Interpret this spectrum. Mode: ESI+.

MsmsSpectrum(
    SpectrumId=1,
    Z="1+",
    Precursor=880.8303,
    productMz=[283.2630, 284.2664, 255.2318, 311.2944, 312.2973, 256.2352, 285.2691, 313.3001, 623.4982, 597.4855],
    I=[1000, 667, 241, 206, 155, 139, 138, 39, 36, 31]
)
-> Best ion formula, uncertain: C55H110NO6+. Elutes at 1785 s.
Fragment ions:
m/z 255.2318 C16H31O2+
m/z 283.2630 C18H35O2+
m/z 311.2944 C20H39O2+

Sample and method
Instrument: LTQ Velos ETD
Method: LC-MS/MS lipidomics positive mode
Run type: pooled QC
Title: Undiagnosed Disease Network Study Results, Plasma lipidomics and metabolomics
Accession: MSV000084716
